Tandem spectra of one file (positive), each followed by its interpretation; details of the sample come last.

add_spectrum(spectrum_id="F1", prec_mz=319.1919, precursor_charge="1+", mzs=np.array([81.0418,115.9972,147.1187,149.0976,165.0900,177.0954,186.1022,203.1066,204.1103,211.1219,231.0957,249.1330,255.1670,261.0166,273.1476,273.1871,282.0567,283.1753,299.2061,301.1813,302.1855,319.1963]), intensities=np.array([0.112,0.108,0.158,0.227,0.889,0.123,0.115,0.546,0.215,0.127,0.123,0.100,0.231,0.112,0.119,0.181,0.135,0.100,0.131,1.000,0.181,0.438]), ann=["","","","","C10H13O2+ (C9H14O2 lost)","","","C13H15O2+ (C6H12O2 lost)","","","","","","","C17H21O3+ (C2H6O lost)","","","","","C19H25O3+ (H2O lost)","",""])
Annotation: Ion formula C19H27O4+; adduct and structure open. Confidence 0.90. RT 3.5 min.

add_spectrum(spectrum_id="F2", prec_mz=489.3580, precursor_charge="1+", mzs=np.array([145.1033,177.1643,187.1491,189.1634,201.1633,202.1721,203.1802,205.1587,207.1766,219.1751,395.3289,407.3315,408.3373,409.3456,425.3433,426.3463,435.3328,436.3364,443.3502,453.3358,454.3417,471.3517]), intensities=np.array([0.067,0.122,0.066,0.291,0.215,0.076,0.124,0.517,0.214,0.326,0.114,1.000,0.104,0.076,0.520,0.205,0.156,0.080,0.202,0.532,0.193,0.114]), ann=["","C13H21+","C14H19+","C14H21+","C15H21+","","C15H23+","C14H21O+","","C15H23O+","C28H43O+ (C2H6O4 lost)","C29H43O+ (CH6O4 lost)","","C29H45O+ (CH4O4 lost)","C29H45O2+ (CH2O2 + H2O lost)","","","","C29H47O3+ (CH2O2 lost)","C30H45O3+ (2 H2O lost)","",""])
Annotation: Ion C30H49O5+, likely [M+H]+ of C30H48O5; structure open. Class: Prenol lipids. Confidence 0.94. RT 3.7 min.
Candidates for C30H48O5 [M+H]+, with the chance of each: euscaphic acid, CC1CCC2(C(=O)O)CCC3(C)C(=CCC4C5(C)CC(O)C(O)C(C)(C)C5CCC43C)C2C1(C)O (0.08) | bayogenin, CC1(C)CCC2(C(=O)O)CCC3(C)C(=CCC4C5(C)CC(O)C(O)C(C)(CO)C5CCC43C)C2C1 (0.06) | Asiatic Acid, CC1CCC2(C(=O)O)CCC3(C)C(=CCC4C5(C)CC(O)C(O)C(C)(CO)C5CCC43C)C2C1C (0.06) | Madasiatic acid, CC1CCC2(C(=O)O)CCC3(C)C(=CCC4C5(C)CC(O)C(O)C(C)(C)C5C(O)CC43C)C2C1C (0.06) | something else (0.74)

add_spectrum(spectrum_id="F3", prec_mz=375.2900, precursor_charge="1+", mzs=np.array([81.0665,86.0673,94.0593,94.0719,97.0668,107.0873,119.0863,133.0993,135.1159,147.1115,149.1349,151.1015,175.1473,195.1375,201.1656,207.1468,215.1766,226.0207,279.0932,319.0516,357.2795,358.2812]), intensities=np.array([0.106,0.069,0.075,0.089,0.069,0.075,0.181,0.164,0.172,0.136,0.128,0.147,0.219,0.122,0.094,0.111,0.144,0.075,0.094,0.094,1.000,0.411]), ann=["","","","","","","C9H11+","","C10H15+","","","","C13H19+","C12H19O2+ (C12H20O lost)","","","","","","","C24H37O2+ (H2O lost)",""])
Annotation: Ion formula C24H39O3+; adduct and structure open. Class: Steroids and steroid derivatives. Confidence 0.99. RT 3.8 min.

add_spectrum(spectrum_id="F4", prec_mz=391.2852, precursor_charge="1+", mzs=np.array([107.0852,119.0850,145.1010,147.1154,149.1314,199.1486,201.1655,215.1806,245.1557,247.1675,309.2583,310.2629,327.2672,337.2548,338.2550,355.2645,356.2696,373.2758,374.2787,391.2902]), intensities=np.array([0.053,0.045,0.170,0.042,0.068,0.069,0.045,0.071,0.041,0.048,0.671,0.202,0.056,0.223,0.063,1.000,0.264,0.596,0.126,0.070]), ann=["","","C11H13+","","C11H17+","C15H19+ (C9H20O4 lost)","","C16H23+ (C8H16O4 lost)","","C16H23O2+ (C8H16O2 lost)","C23H33+ (CH6O4 lost)","","C23H35O+ (CH2O2 + H2O lost)","","","C24H35O2+ (2 H2O lost)","","C24H37O3+ (H2O lost)","",""])
Annotation: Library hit: 12-Ketolithocholic acid; C24H38O4; [M+H]+; CC(CCC(=O)O)C1CCC2C3CCC4CC(O)CCC4(C)C3CC(=O)C12C. Belongs to Lipids and lipid-like molecules / Steroids and steroid derivatives. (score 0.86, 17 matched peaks). RT 3.8 min.

add_spectrum(spectrum_id="F5", prec_mz=391.2854, precursor_charge="1+", mzs=np.array([145.1007,199.1501,201.1642,215.1812,245.1565,309.2587,310.2608,337.2519,338.2557,355.2650,356.2690,373.2744,374.2785,391.2866]), intensities=np.array([0.091,0.043,0.043,0.052,0.053,0.644,0.154,0.273,0.080,1.000,0.178,0.536,0.127,0.057]), ann=["C11H13+","","C15H21+ (C9H18O4 lost)","","","C23H33+ (CH6O4 lost)","","C24H33O+ (3 H2O lost)","","C24H35O2+ (2 H2O lost)","","C24H37O3+ (H2O lost)","","C24H39O4+ precursor"])
Annotation: C24H38O4, seen as [M+H]+. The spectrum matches 12-Ketolithocholic acid, CC(CCC(=O)O)C1CCC2C3CCC4CC(O)CCC4(C)C3CC(=O)C12C (MSI level 2). (Steroids and steroid derivatives). RT 3.9 min.

add_spectrum(spectrum_id="F6", prec_mz=389.2687, precursor_charge="1+", mzs=np.array([81.0699,137.0970,143.0858,145.1014,147.1167,187.1494,197.1362,199.1485,213.1664,307.2498,325.2524,326.2592,327.2607,335.2384,351.3051,353.2477,354.2548,355.2658,371.2590,372.2664,373.2703,389.2661]), intensities=np.array([0.060,0.057,0.132,0.080,0.098,0.044,0.058,0.115,0.070,0.074,0.631,0.114,0.065,0.171,0.047,0.251,0.132,0.129,1.000,0.289,0.084,0.066]), ann=["C6H9+","C9H13O+","C11H11+","C11H13+","C11H15+","","","C15H19+ (C9H18O4 lost)","","","C23H33O+ (CH2O2 + H2O lost)","C23H34O+•","","C24H31O+ (3 H2O lost)","","C24H33O2+ (2 H2O lost)","C24H34O2+•","","C24H35O3+ (H2O lost)","C24H36O3+•","","C24H37O4+ precursor"])
Annotation: Ion formula C24H37O4+; adduct and structure open. Class: Steroids and steroid derivatives. Confidence 1.00. RT 3.9 min.

add_spectrum(spectrum_id="F7", prec_mz=389.2701, precursor_charge="1+", mzs=np.array([133.0981,147.1148,229.1553,231.1752,307.2442,325.2531,326.2568,327.2698,335.2323,353.2486,354.2537,371.2581,372.2632,387.2155,389.2715]), intensities=np.array([0.065,0.108,0.041,0.083,0.070,0.694,0.104,0.066,0.100,0.255,0.077,1.000,0.318,0.053,0.062]), ann=["","","","C16H23O+ (C8H14O3 lost)","","C23H33O+ (CH2O2 + H2O lost)","","C23H35O+ (CH2O3 lost)","","C24H33O2+ (2 H2O lost)","","C24H35O3+ (H2O lost)","","","C24H37O4+ precursor"])
Annotation: Ion formula C24H37O4+; adduct and structure open. Class: Steroids and steroid derivatives. Confidence 1.00. RT 3.9 min.

add_spectrum(spectrum_id="F8", prec_mz=807.5756, precursor_charge="1+", mzs=np.array([357.2789,413.2395,415.2833,416.2866,431.2453,433.2931,434.2994,449.2587,608.4171,608.9216,609.4312]), intensities=np.array([0.143,0.074,1.000,0.285,0.120,0.127,0.064,0.129,0.115,0.107,0.072]), ann=["C24H37O2+","","","","C25H35O6+","","","","","",""])
Annotation: Ion formula C48H80NaO8+; adduct and structure open. Class: Steroids and steroid derivatives. Confidence 1.00. RT 4.2 min.

add_spectrum(spectrum_id="F9", prec_mz=520.3420, precursor_charge="1+", mzs=np.array([86.0967,104.1055,125.0008,166.0636,175.0266,184.0737,185.0753,189.8562,215.1787,258.1083,299.0578,350.1677,369.2617,422.2685,434.2901,483.1730,502.3423,503.3331,518.3227,520.3396]), intensities=np.array([0.041,0.219,0.201,0.064,0.041,0.718,0.057,0.034,0.036,0.073,0.034,0.029,0.034,0.051,0.046,0.036,0.075,0.029,0.031,1.000]), ann=["C5H12N+","","","C5H13NO3P+","","C5H15NO4P+","","","C16H23+","C8H21NO6P+","","","","C20H41NO6P+ (C6H10O lost)","","","","","","C26H51NO7P+ precursor"])
Annotation: Lipid: LPC 18:2 (C26H50NO7P, [M+H]+). RT 4.5 min.

add_spectrum(spectrum_id="F10", prec_mz=520.3401, precursor_charge="1+", mzs=np.array([79.0522,86.0947,104.1070,109.1039,124.9965,143.0073,167.9965,184.0730,185.0786,308.2663,325.9730,371.9950,394.1512,451.4895,502.3384,503.3510,520.3382]), intensities=np.array([0.041,0.106,0.461,0.048,0.189,0.092,0.048,1.000,0.054,0.052,0.043,0.043,0.048,0.041,0.057,0.046,0.831]), ann=["","","C5H14NO+","","","","","C5H15NO4P+","","","","","","","","","C26H51NO7P+ precursor"])
Annotation: Lipid: LPC 18:2 (C26H50NO7P, [M+H]+). RT 4.5 min.

add_spectrum(spectrum_id="F11", prec_mz=431.3181, precursor_charge="1+", mzs=np.array([109.0992,121.0999,157.1005,159.1190,175.1144,253.1946,271.2061,272.2106,283.2441,355.2641,395.2962,413.3046,414.3143,431.3169]), intensities=np.array([0.046,0.079,0.093,0.071,0.094,0.178,1.000,0.212,0.042,0.176,0.041,0.649,0.125,0.874]), ann=["","","C12H13+","","","C19H25+ (C8H18O4 lost)","C19H27O+ (C8H16O3 lost)","","","C24H35O2+ (C3H8O2 lost)","C27H39O2+ (2 H2O lost)","C27H41O3+ (H2O lost)","C27H42O3+•","C27H43O4+ precursor"])
Annotation: Ion C27H43O4+, likely [M+H]+ of C27H42O4; structure open. Class: Steroids and steroid derivatives. Confidence 0.94. RT 4.9 min.

add_spectrum(spectrum_id="F12", prec_mz=359.2958, precursor_charge="1+", mzs=np.array([81.0689,95.0854,109.1029,121.1008,135.1177,149.1335,153.0953,163.1504,167.1051,181.1212,189.1627,195.1384,203.1840,209.1526,217.1974,223.1702,231.2101,249.1873,263.2021,323.2746,341.2848,359.2940]), intensities=np.array([0.237,0.161,0.131,0.158,0.218,0.172,0.074,0.159,0.096,0.132,0.102,0.245,0.155,0.132,0.101,0.087,0.085,0.124,0.086,0.138,0.087,1.000]), ann=["C6H9+","C7H11+","","C9H13+","C10H15+","","","","","C11H17O2+ (C13H22 lost)","C14H21+ (C10H18O2 lost)","C12H19O2+ (C12H20 lost)","","C13H21O2+ (C11H18 lost)","","C14H23O2+ (C10H16 lost)","C17H27+ (C7H12O2 lost)","","C17H27O2+ (C7H12 lost)","C24H35+ (2 H2O lost)","C24H37O+ (H2O lost)","C24H39O2+ precursor"])
Annotation: Ion formula C24H39O2+; adduct and structure open. Class: Steroids and steroid derivatives. Confidence 1.00. RT 5.2 min.

add_spectrum(spectrum_id="F13", prec_mz=283.2643, precursor_charge="1+", mzs=np.array([83.0853,85.1017,95.0851,97.1004,111.0797,111.1146,125.0984,135.1168,139.1102,149.1321,153.1271,163.1472,167.1438,177.1646,181.1582,191.1795,195.1732,247.2433,248.2476,265.2528,266.2567,283.2643]), intensities=np.array([0.328,0.356,0.143,0.438,0.166,0.139,0.142,0.253,0.142,0.261,0.235,0.292,0.141,0.292,0.160,0.227,0.230,1.000,0.153,0.919,0.196,0.217]), ann=["C6H11+","C6H13+ (C12H22O2 lost)","C7H11+ (C11H24O2 lost)","C7H13+ (C11H22O2 lost)","C7H11O+ (C11H24O lost)","","","C10H15+ (C8H20O2 lost)","","C11H17+ (C7H18O2 lost)","C10H17O+ (C8H18O lost)","","C11H19O+ (C7H16O lost)","","C12H21O+ (C6H14O lost)","","C13H23O+ (C5H12O lost)","C18H31+ (2 H2O lost)","","C18H33O+ (H2O lost)","","C18H35O2+ precursor"])
Annotation: Ion formula C18H35O2+; adduct and structure open. Confidence 1.00. RT 5.4 min.

add_spectrum(spectrum_id="F14", prec_mz=283.2645, precursor_charge="1+", mzs=np.array([81.0695,83.0848,85.1009,95.0854,97.0654,97.1007,109.1014,111.0801,111.1170,121.1008,125.0965,135.1175,139.1114,149.1326,153.1272,163.1489,167.1438,177.1659,191.1806,195.1756,247.2435,265.2540]), intensities=np.array([0.258,0.461,0.456,0.350,0.249,0.462,0.281,0.265,0.229,0.340,0.296,0.415,0.493,0.395,0.326,0.397,0.336,0.273,0.272,0.244,1.000,0.747]), ann=["C6H9+","C6H11+","C6H13+ (C12H22O2 lost)","C7H11+ (C11H24O2 lost)","C6H9O+ (C12H26O lost)","C7H13+ (C11H22O2 lost)","C8H13+ (C10H22O2 lost)","C7H11O+ (C11H24O lost)","C8H15+ (C10H20O2 lost)","C9H13+ (C9H22O2 lost)","C8H13O+ (C10H22O lost)","C10H15+ (C8H20O2 lost)","C9H15O+ (C9H20O lost)","C11H17+ (C7H18O2 lost)","C10H17O+ (C8H18O lost)","","C11H19O+ (C7H16O lost)","","","","C18H31+ (2 H2O lost)","C18H33O+ (H2O lost)"])
Annotation: Ion formula C18H35O2+; adduct and structure open. Confidence 1.00. RT 5.4 min.

add_spectrum(spectrum_id="F15", prec_mz=299.2591, precursor_charge="1+", mzs=np.array([83.0851,95.0866,107.0859,109.1020,111.1158,123.1168,125.1321,137.1301,141.1269,161.1367,163.1445,165.2020,175.1504,179.1454,185.1530,207.1747,235.2494,245.2245,253.2516,263.2366,281.2465,299.2590]), intensities=np.array([0.161,0.118,0.096,0.115,0.190,0.146,0.122,0.111,0.593,0.172,0.094,0.100,0.091,0.091,0.094,0.115,0.124,0.351,0.390,0.163,0.466,1.000]), ann=["C6H11+","","C8H11+ (C10H24O3 lost)","C8H13+ (C10H22O3 lost)","C8H15+ (C10H20O3 lost)","C9H15+ (C9H20O3 lost)","C9H17+ (C9H18O3 lost)","","C9H17O+ (C9H18O2 lost)","","","","","","C11H21O2+ (C7H14O lost)","","","C18H29+ (3 H2O lost)","C17H33O+ (CH2O2 lost)","C18H31O+ (2 H2O lost)","C18H33O2+ (H2O lost)","C18H35O3+ precursor"])
Annotation: Ion formula C18H35O3+; adduct and structure open. Confidence 1.00. RT 5.6 min.

add_spectrum(spectrum_id="F16", prec_mz=355.2861, precursor_charge="1+", mzs=np.array([81.0709,95.0857,109.0997,123.1180,133.1026,137.1321,149.1329,151.1206,163.1505,165.1630,176.9499,209.0846,245.2276,246.2337,263.2369,264.2428,265.2509,313.2953,337.1807,337.2744,338.2781,339.2969]), intensities=np.array([0.160,0.203,0.147,0.132,0.073,0.069,0.102,0.078,0.128,0.097,0.065,0.061,0.597,0.126,1.000,0.182,0.061,0.097,0.063,0.647,0.182,0.067]), ann=["C6H9+","C7H11+","","","","C10H17+","C11H17+","","","C12H21+ (C9H18O4 lost)","","","C18H29+ (C3H10O4 lost)","","C18H31O+ (C3H8O3 lost)","","C18H33O+ (C3H6O3 lost)","","","C21H37O3+ (H2O lost)","",""])
Annotation: Tentative: MG 18:2 (C21H38O4, [M+H]+). Double-bond position and branching are not determined. (monoacylglycerol). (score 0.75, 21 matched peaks). RT 5.8 min.

add_spectrum(spectrum_id="F17", prec_mz=355.2853, precursor_charge="1+", mzs=np.array([79.0531,81.0687,91.0532,93.0699,95.0854,105.0703,107.0867,109.1030,111.1130,121.1002,123.1193,133.0997,147.1290,149.1332,151.1481,163.1490,165.1648,175.1488,245.2264,263.2383,264.2400,337.2677]), intensities=np.array([0.150,0.729,0.159,0.237,0.657,0.240,0.249,0.358,0.159,0.377,0.448,0.452,0.206,0.389,0.230,0.209,0.277,0.230,0.978,1.000,0.156,0.399]), ann=["C6H7+","C6H9+","C7H7+","C7H9+","C7H11+","C8H9+","","","","C9H13+","","","","C11H17+","C11H19+","C12H19+ (C9H20O4 lost)","","C13H19+ (C8H20O4 lost)","C18H29+ (C3H10O4 lost)","C18H31O+ (C3H8O3 lost)","",""])
Annotation: Level 3: C21H38O4 | [M+H]+ | MG 18:2 or isomer. (monoacylglycerol). RT 5.9 min.

add_spectrum(spectrum_id="F18", prec_mz=124.0869, precursor_charge="1+", mzs=np.array([83.0598,107.0581,121.0643,124.0868]), intensities=np.array([0.045,0.022,0.013,1.000]), ann=["C4H7N2+ (C2H3N lost)","","","C6H10N3+ precursor"])
Annotation: Ion formula C6H10N3+; adduct and structure open. Confidence 1.00. RT 9.0 min.

add_spectrum(spectrum_id="F19", prec_mz=663.4547, precursor_charge="1+", mzs=np.array([147.1172,251.0513,252.0444,327.0773,328.0809,363.1752,383.1413,384.1439,439.2032,440.2076,441.2150,495.2664,496.2722,551.3282,552.3311,607.3915,608.3942,609.3919,663.4537]), intensities=np.array([0.133,0.206,0.046,0.546,0.139,0.078,0.637,0.150,1.000,0.255,0.078,0.764,0.287,0.214,0.064,0.480,0.186,0.044,0.357]), ann=["","","","C18H16O4P+","","","C22H24O4P+","","C26H32O4P+","","","C30H40O4P+ (C12H24 lost)","","C34H48O4P+ (C8H16 lost)","","C38H56O4P+ (C4H8 lost)","","","C42H64O4P+ precursor"])
Annotation: Formula C42H63O4P, ion [M+H]+. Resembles Tris(2,4-di-tert-butylphenyl)phosphate (C(C)(C)(C)c1cc(C(C)(C)C)ccc1OP(=O)(Oc1ccc(C(C)(C)C)cc1C(C)(C)C)Oc1ccc(C(C)(C)C)cc1C(C)(C)C) but not peak for peak; possibly an isomer. Compound class: Organic acids and derivatives > Organic phosphoric acids and derivatives. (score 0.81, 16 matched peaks). RT 9.9 min.

add_spectrum(spectrum_id="F20", prec_mz=663.4547, precursor_charge="1+", mzs=np.array([97.0998,104.0699,117.0693,147.1170,251.0472,252.0493,307.1105,327.0769,363.1696,383.1409,384.1487,439.2041,439.2726,440.2077,495.2682,496.2712,551.3276,552.3463,607.3903,608.3884,609.3992,663.4540]), intensities=np.array([0.060,0.047,0.063,0.102,0.276,0.074,0.094,0.647,0.078,0.669,0.084,1.000,0.061,0.277,0.656,0.249,0.287,0.080,0.882,0.199,0.062,0.587]), ann=["","","","","","","","C18H16O4P+","","C22H24O4P+","","C26H32O4P+","","","C30H40O4P+ (C12H24 lost)","","C34H48O4P+ (C8H16 lost)","","C38H56O4P+ (C4H8 lost)","","","C42H64O4P+ precursor"])
Annotation: Level 3: C42H63O4P | [M+H]+ | Tris(2,4-di-tert-butylphenyl)phosphate or isomer | CC(C)(C)c1ccc(OP(=O)(Oc2ccc(C(C)(C)C)cc2C(C)(C)C)Oc2ccc(C(C)(C)C)cc2C(C)(C)C)c(C(C)(C)C)c1. Compound class: Organic phosphoric acids and derivatives. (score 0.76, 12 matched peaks). RT 9.9 min.

add_spectrum(spectrum_id="F21", prec_mz=663.4562, precursor_charge="1+", mzs=np.array([154.0793,158.9982,195.1017,251.0459,251.0901,307.1054,327.0787,328.0827,363.1733,364.1789,383.1416,384.1445,438.1959,439.2050,440.2111,480.2140,495.2639,496.2644,551.3349,552.3369,607.3949,663.4563]), intensities=np.array([0.079,0.098,0.090,0.295,0.077,0.182,0.602,0.174,0.079,0.077,0.731,0.140,0.087,0.960,0.543,0.079,1.000,0.354,0.512,0.177,0.522,0.673]), ann=["","","","","","","","","","","C22H24O4P+","","","C26H32O4P+","C26H33O4P+•","","C30H40O4P+ (C12H24 lost)","","","","","C42H64O4P+ precursor"])
Annotation: Level 3: C42H63O4P | [M+H]+ | Tris(2,4-di-tert-butylphenyl)phosphate or isomer | CC(C)(C)c1ccc(OP(=O)(Oc2ccc(C(C)(C)C)cc2C(C)(C)C)Oc2ccc(C(C)(C)C)cc2C(C)(C)C)c(C(C)(C)C)c1. Compound class: Organic acids and derivatives > Organic phosphoric acids and derivatives. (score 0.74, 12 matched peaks). RT 9.9 min.
